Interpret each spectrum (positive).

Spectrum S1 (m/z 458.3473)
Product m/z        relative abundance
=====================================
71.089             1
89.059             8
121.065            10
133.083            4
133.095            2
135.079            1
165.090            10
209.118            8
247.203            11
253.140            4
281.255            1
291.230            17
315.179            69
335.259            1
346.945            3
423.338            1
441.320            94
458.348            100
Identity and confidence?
Ion C25H48NO6+, likely [M+NH4]+ of C25H44O6; structure open. Class: Benzene and substituted derivatives. Confidence 0.99. Elutes at 94 s.
Annotated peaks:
  m/z 121.065 C8H9O+
  m/z 165.090 C10H13O2+
  m/z 209.118 C12H17O3+
  m/z 315.179 C16H27O6+
  m/z 441.320 C25H45O6+
  m/z 458.348 C25H48NO6+ precursor
Candidates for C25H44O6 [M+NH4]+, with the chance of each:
  CCCCCCC(C)(C)c1ccc(OCCOCCOCCOCCOCCO)cc1: 50%
  CCCCCCCCCc1ccc(OCCOCCOCCOCCOCCO)cc1: 6%
  CCC(C)CCC(CC)c1ccc(OCCOCCOCCOCCOCCO)cc1: 4%
  CCCCCC(C)(CC)c1ccc(OCCOCCOCCOCCOCCO)cc1: 4%
  not listed: 36%

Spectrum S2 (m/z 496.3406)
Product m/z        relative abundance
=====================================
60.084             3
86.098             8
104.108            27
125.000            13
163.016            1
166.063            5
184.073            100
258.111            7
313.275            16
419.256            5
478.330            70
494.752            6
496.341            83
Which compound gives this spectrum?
Lipid: LPC 16:0 (C24H50NO7P, [M+H]+). Elutes at 96 s.
Annotated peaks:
  m/z 104.108 C5H14NO+
  m/z 125.000 C2H6O4P+
  m/z 166.063 C5H13NO3P+
  m/z 184.073 C5H15NO4P+
  m/z 313.275 C19H37O3+
  m/z 419.256 C21H40O6P+
  m/z 478.330 C24H49NO6P+
  m/z 496.341 C24H51NO7P+ precursor

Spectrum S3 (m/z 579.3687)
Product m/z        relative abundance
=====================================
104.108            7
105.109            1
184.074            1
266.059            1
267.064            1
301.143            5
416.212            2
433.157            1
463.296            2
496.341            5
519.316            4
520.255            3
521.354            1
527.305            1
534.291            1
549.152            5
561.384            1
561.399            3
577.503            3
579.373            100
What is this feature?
Unknown. Elutes at 97 s.

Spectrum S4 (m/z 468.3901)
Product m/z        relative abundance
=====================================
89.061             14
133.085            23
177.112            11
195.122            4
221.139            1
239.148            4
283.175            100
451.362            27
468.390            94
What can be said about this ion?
Ion C24H54NO7+, likely [M+NH4]+ of C24H50O7; structure open. Class: Organooxygen compounds. Confidence 0.98. Elutes at 98 s.
Annotated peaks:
  m/z 283.175 C12H27O7+
  m/z 451.362 C24H51O7+
  m/z 468.390 C24H54NO7+ precursor
Candidates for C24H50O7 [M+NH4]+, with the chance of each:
  Hexaethylene glycol monododecyl ether, CCCCCCCCCCCCOCCOCCOCCOCCOCCOCCO: 45%
  CCCCCCCCCCC(C)OCCOCCOCCOCCOCCOCCO (in silico): 4%
  CCCCCCCC(CCCC)OCCOCCOCCOCCOCCOCCO: 3%
  not listed: 48%

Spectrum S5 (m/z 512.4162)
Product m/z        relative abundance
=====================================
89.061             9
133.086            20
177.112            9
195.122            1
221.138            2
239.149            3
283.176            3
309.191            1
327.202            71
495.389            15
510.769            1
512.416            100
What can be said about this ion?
Ion C26H58NO8+, likely [M+NH4]+ of C26H54O8; structure open. Class: Organooxygen compounds. Confidence 0.97. Elutes at 99 s.
Annotated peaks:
  m/z 89.061 C4H9O2+
  m/z 133.086 C6H13O3+
  m/z 177.112 C8H17O4+
  m/z 327.202 C14H31O8+
  m/z 495.389 C26H55O8+
  m/z 512.416 C26H58NO8+ precursor
Candidates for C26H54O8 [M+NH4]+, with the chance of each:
  Dodecylheptaglycol, CCCCCCCCCCCCOCCOCCOCCOCCOCCOCCOCCO: 18%
  CCCCCCCCCCC(C)OCCOCCOCCOCCOCCOCCOCCO (in silico): 7%
  CCCCCCCC(CCCC)OCCOCCOCCOCCOCCOCCOCCO: 6%
  not listed: 69%

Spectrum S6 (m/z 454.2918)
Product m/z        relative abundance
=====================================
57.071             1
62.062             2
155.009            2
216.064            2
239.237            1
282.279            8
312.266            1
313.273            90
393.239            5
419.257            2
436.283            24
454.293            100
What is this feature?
Fragments are those of a lysophosphatidylethanolamine. Mass fits LPE 16:0, C21H44NO7P, as [M+H]+. Elutes at 101 s.
Annotated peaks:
  m/z 282.279 C18H36NO+
  m/z 313.273 C19H37O3+
  m/z 393.239 C19H38O6P+
  m/z 436.283 C21H43NO6P+
  m/z 454.293 C21H45NO7P+ precursor

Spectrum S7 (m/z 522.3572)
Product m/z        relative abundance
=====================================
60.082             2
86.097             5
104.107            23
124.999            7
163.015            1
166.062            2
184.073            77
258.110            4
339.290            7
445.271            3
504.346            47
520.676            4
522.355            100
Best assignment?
LPC 18:1, C26H52NO7P, [M+H]+; lysophosphatidylcholine by its class-specific fragments. Elutes at 109 s.
Annotated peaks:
  m/z 86.097 C5H12N+
  m/z 104.107 C5H14NO+
  m/z 124.999 C2H6O4P+
  m/z 184.073 C5H15NO4P+
  m/z 258.110 C8H21NO6P+
  m/z 339.290 C21H39O3+
  m/z 445.271 C23H42O6P+
  m/z 504.346 C26H51NO6P+
  m/z 522.355 C26H53NO7P+ precursor

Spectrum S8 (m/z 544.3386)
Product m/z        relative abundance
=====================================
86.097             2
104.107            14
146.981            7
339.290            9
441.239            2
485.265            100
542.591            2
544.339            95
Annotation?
Ion C26H52NNaO7P+, likely [M+Na]+ of C26H52NO7P; structure open. Class: Glycerophospholipids. Confidence 0.94. Elutes at 111 s.
Annotated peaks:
  m/z 104.107 C5H14NO+
  m/z 146.981 C2H5NaO4P+
  m/z 339.290 C21H39O3+
  m/z 485.265 C23H43NaO7P+
  m/z 544.339 C26H52NNaO7P+ precursor

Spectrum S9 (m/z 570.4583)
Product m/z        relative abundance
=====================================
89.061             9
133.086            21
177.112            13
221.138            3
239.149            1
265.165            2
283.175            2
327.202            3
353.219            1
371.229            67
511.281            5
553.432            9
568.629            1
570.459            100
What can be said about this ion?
Ion C29H64NO9+, likely [M+NH4]+ of C29H60O9; structure open. Class: Organooxygen compounds. Confidence 0.96. Elutes at 117 s.
Annotated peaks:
  m/z 89.061 C4H9O2+
  m/z 133.086 C6H13O3+
  m/z 177.112 C8H17O4+
  m/z 221.138 C10H21O5+
  m/z 327.202 C14H31O8+
  m/z 371.229 C16H35O9+
  m/z 553.432 C29H61O9+
  m/z 570.459 C29H64NO9+ precursor
Candidates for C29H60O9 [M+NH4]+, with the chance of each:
  CCCCCCCCCCCC(C)OCCOCCOCCOCCOCCOCCOCCOCCO: 23%
  CCCCCCCCCCCCCOCCOCCOCCOCCOCCOCCOCCOCCO: 6%
  CCCCCCC(CCCCCC)OCCOCCOCCOCCOCCOCCOCCOCCO (in silico): 3%
  not listed: 68%

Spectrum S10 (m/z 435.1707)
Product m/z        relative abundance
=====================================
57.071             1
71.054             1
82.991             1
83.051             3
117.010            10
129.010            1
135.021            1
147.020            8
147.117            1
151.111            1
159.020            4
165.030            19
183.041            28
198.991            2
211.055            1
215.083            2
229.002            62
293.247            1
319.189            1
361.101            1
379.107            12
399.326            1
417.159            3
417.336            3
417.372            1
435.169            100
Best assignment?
Ion C19H33O7P2+, likely [M+H]+ of C19H32O7P2; structure open. Class: Benzene and substituted derivatives. Confidence 0.95. Elutes at 119 s.
Annotated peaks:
  m/z 147.020 C5H8O3P+
  m/z 159.020 C6H8O3P+
  m/z 165.030 C5H10O4P+
  m/z 229.002 C5H11O6P2+
  m/z 379.107 C15H25O7P2+
  m/z 417.159 C19H31O6P2+
  m/z 435.169 C19H33O7P2+ precursor
Candidates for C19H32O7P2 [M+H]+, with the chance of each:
  CC(C)(C)c1ccc(OP2OCC(CO)(COP(O)O)CO2)c(C(C)(C)C)c1 (in silico): 20%
  not listed: 80%

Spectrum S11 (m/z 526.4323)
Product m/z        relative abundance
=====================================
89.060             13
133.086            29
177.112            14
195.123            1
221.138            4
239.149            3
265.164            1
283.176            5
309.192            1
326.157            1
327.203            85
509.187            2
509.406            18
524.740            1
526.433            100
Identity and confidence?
Ion C27H60NO8+, likely [M+NH4]+ of C27H56O8; structure open. Class: Organooxygen compounds. Confidence 0.92. Elutes at 122 s.
Annotated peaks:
  m/z 239.149 C10H23O6+
  m/z 283.176 C12H27O7+
  m/z 327.203 C14H31O8+
  m/z 509.406 C27H57O8+
  m/z 526.433 C27H60NO8+ precursor

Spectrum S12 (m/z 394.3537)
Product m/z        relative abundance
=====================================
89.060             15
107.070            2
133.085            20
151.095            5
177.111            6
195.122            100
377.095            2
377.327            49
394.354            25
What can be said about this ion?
Ion C21H48NO5+, likely [M+NH4]+ of C21H44O5; structure open. Class: Organooxygen compounds. Confidence 0.95. Elutes at 129 s.
Annotated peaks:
  m/z 195.122 C8H19O5+
  m/z 377.327 C21H45O5+
  m/z 394.354 C21H48NO5+ precursor
Candidates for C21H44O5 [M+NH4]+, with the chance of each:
  2-[2-[2-(2-tridecoxyethoxy)ethoxy]ethoxy]ethanol, CCCCCCCCCCCCCOCCOCCOCCOCCO: 26%
  2-[2-[2-[2-(11-methyldodecoxy)ethoxy]ethoxy]ethoxy]ethanol, CC(C)CCCCCCCCCCOCCOCCOCCOCCO: 3%
  not listed: 71%

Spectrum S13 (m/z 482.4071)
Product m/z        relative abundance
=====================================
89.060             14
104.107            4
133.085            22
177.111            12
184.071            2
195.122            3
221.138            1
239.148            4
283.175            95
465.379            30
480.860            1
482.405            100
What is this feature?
Ion C25H56NO7+, likely [M+NH4]+ of C25H52O7; structure open. Class: Organooxygen compounds. Confidence 0.94. Elutes at 129 s.
Annotated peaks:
  m/z 239.148 C10H23O6+
  m/z 283.175 C12H27O7+
  m/z 465.379 C25H53O7+
  m/z 482.405 C25H56NO7+ precursor
Candidates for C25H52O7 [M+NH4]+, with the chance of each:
  CCCCCCCCCCCCCOCCOCCOCCOCCOCCOCCO: 22%
  CCCCCCCCCCCC(C)OCCOCCOCCOCCOCCOCCO (in silico): 10%
  not listed: 68%

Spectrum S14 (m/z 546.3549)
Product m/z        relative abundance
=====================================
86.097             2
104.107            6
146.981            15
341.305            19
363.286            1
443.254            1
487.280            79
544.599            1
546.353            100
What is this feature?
Lipid LPC 18:0 (C26H54NO7P, [M+Na]+), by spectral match. Elutes at 140 s.
Annotated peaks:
  m/z 104.107 C5H14NO+
  m/z 146.981 C2H5NaO4P+
  m/z 341.305 C21H41O3+
  m/z 443.254 C21H41NaO6P+
  m/z 487.280 C23H45NaO7P+
  m/z 546.353 C26H54NNaO7P+ precursor

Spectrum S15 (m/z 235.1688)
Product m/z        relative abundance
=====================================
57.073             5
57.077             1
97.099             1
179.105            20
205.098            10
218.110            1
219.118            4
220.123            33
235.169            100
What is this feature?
Unknown. Elutes at 144 s.

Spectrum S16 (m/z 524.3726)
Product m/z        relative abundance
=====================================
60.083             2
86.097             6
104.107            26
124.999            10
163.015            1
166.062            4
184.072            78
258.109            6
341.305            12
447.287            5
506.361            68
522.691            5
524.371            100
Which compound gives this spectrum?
lysophosphatidylcholine; LPC 18:0; C26H54NO7P; [M+H]+. Elutes at 145 s.
Annotated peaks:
  m/z 86.097 C5H12N+
  m/z 104.107 C5H14NO+
  m/z 124.999 C2H6O4P+
  m/z 166.062 C5H13NO3P+
  m/z 184.072 C5H15NO4P+
  m/z 258.109 C8H21NO6P+
  m/z 341.305 C21H41O3+
  m/z 447.287 C23H44O6P+
  m/z 506.361 C26H53NO6P+
  m/z 524.371 C26H55NO7P+ precursor

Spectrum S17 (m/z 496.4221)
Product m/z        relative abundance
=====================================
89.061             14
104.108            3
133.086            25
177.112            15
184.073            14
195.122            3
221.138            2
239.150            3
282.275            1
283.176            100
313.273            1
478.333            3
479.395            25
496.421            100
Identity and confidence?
Ion C26H58NO7+, likely [M+NH4]+ of C26H54O7; structure open. Class: Organooxygen compounds. Confidence 0.99. Elutes at 147 s.
Annotated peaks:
  m/z 283.176 C12H27O7+
  m/z 479.395 C26H55O7+
  m/z 496.421 C26H58NO7+ precursor
Candidates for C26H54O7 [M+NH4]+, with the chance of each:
  3,6,9,12,15,18-Hexaoxadotriacontan-1-ol, CCCCCCCCCCCCCCOCCOCCOCCOCCOCCOCCO: 30%
  CCCCCCCCCCCCC(C)OCCOCCOCCOCCOCCOCCO (in silico): 7%
  not listed: 63%

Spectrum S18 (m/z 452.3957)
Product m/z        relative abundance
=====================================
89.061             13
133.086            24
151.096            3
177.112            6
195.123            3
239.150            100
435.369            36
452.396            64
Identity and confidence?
Ion C24H54NO6+, likely [M+NH4]+ of C24H50O6; structure open. Class: Organooxygen compounds. Confidence 0.98. Elutes at 152 s.
Annotated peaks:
  m/z 239.150 C10H23O6+
  m/z 435.369 C24H51O6+
  m/z 452.396 C24H54NO6+ precursor
Candidates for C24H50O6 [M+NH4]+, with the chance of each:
  CCCCCCCCCCCCCCOCCOCCOCCOCCOCCO: 43%
  CCCCCCCCCCCCC(C)OCCOCCOCCOCCOCCO (in silico): 5%
  not listed: 52%

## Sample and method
Run type: pooled QC
Dataset: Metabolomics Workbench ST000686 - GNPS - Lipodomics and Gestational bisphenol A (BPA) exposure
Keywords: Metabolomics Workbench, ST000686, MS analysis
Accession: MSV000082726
